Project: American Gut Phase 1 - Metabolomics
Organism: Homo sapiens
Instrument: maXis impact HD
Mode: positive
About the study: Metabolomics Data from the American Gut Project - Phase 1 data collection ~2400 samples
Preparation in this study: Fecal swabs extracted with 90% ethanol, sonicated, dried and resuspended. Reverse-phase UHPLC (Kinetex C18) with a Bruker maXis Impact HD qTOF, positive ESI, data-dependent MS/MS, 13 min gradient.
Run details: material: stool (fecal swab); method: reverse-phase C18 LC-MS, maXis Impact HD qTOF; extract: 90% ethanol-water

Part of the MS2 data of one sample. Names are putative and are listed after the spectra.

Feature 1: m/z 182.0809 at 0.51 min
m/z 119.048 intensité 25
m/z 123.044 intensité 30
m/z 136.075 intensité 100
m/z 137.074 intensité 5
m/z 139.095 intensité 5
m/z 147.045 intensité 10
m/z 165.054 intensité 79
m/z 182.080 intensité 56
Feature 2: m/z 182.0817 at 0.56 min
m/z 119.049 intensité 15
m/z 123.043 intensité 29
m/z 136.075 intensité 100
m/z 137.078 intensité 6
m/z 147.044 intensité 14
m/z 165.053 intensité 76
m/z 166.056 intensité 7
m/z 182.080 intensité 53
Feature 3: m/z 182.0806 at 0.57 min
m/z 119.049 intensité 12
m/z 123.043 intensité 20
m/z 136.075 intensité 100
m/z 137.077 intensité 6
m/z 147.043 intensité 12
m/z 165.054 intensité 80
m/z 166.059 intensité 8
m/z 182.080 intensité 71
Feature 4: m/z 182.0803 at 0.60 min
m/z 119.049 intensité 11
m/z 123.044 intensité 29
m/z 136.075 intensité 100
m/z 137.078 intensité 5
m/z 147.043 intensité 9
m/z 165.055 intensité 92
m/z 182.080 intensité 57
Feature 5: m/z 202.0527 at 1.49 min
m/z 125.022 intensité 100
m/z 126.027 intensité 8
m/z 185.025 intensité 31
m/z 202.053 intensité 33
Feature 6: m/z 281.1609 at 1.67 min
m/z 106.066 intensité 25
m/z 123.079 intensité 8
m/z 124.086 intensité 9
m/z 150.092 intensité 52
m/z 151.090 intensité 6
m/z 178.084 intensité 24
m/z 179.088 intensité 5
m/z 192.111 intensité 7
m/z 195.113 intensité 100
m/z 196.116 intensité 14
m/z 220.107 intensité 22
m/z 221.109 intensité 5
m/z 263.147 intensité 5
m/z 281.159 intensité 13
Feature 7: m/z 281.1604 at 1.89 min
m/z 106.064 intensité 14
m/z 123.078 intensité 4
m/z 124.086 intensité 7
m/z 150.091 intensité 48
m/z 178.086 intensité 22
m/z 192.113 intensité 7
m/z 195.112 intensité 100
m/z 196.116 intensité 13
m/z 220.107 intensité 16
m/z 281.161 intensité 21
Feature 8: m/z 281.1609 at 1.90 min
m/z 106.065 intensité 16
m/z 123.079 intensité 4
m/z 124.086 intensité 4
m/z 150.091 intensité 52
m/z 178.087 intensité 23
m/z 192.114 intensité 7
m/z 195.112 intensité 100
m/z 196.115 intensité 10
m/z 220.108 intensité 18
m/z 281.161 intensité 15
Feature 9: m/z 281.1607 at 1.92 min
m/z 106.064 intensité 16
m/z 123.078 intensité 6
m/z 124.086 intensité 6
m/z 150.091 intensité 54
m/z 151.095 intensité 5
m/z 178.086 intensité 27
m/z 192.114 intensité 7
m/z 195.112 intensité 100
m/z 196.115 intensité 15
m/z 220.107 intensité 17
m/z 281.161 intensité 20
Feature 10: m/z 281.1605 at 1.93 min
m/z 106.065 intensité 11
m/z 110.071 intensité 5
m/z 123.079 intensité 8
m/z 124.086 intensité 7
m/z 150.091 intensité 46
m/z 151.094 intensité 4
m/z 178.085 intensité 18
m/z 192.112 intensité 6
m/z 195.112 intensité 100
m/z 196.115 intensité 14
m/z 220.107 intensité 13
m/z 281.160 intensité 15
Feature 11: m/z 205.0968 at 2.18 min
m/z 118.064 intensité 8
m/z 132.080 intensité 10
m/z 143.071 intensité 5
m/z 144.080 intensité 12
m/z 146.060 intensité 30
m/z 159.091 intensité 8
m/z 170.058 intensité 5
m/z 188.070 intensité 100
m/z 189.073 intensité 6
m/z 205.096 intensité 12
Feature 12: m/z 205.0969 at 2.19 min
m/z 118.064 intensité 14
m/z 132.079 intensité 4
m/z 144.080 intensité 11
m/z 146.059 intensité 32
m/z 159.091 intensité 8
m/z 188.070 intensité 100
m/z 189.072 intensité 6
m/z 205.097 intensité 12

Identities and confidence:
1 (182.0809): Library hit: Tyrosine; C9H11NO3; [M+H]+; OC(=O)C(N)Cc1ccc(O)cc1.
2 (182.0817): Assigned ions: 165.053 C9H9O3+, 136.075 C8H10NO+, 123.043 C7H7O2+. Tyrosine, C9H11NO3, [M+H]+, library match (level 2). SMILES NC(Cc1ccc(O)cc1)C(=O)O
3 (182.0806): [M+H]+, C9H11NO3, NC(Cc1ccc(O)cc1)C(=O)O, Tyrosine [level 2]
4 (182.0803): Tyrosine, C9H11NO3, [M+H]+, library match (level 2). SMILES NC(Cc1ccc(O)cc1)C(=O)O
5 (202.0527): The ion is C8H12NO3S+.
6 (281.1609): C13H21N4O3+; most likely C13H20N4O3 as [M+H]+. No structure assigned.
7 (281.1604): Best ion formula, uncertain: C13H21N4O3+.
8 (281.1609): Best ion formula, uncertain: C13H21N4O3+. Class: Carboxylic acids and derivatives.
9 (281.1607): Best ion formula, uncertain: C13H21N4O3+.
10 (281.1605): Best ion formula, uncertain: C13H21N4O3+.
11 (205.0968): Neutral losses: H3N (ammonia) to 188.070, CH2O2 (formic acid (or H2O + CO)) to 159.091. Marker ions: 159.091 tryptophan immonium. [M+H]+ of Tryptophan (C11H12N2O2); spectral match. NC(Cc1c[nH]c2ccccc12)C(=O)O Ambiguous: O=C(O)CNCc1c[nH]c2ccccc12 fits too.
12 (205.0969): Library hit: Tryptophan; C11H12N2O2; [M+H]+; NC(Cc1c[nH]c2ccccc12)C(=O)O. Ambiguous: O=C(O)CNCc1c[nH]c2ccccc12 fits too.
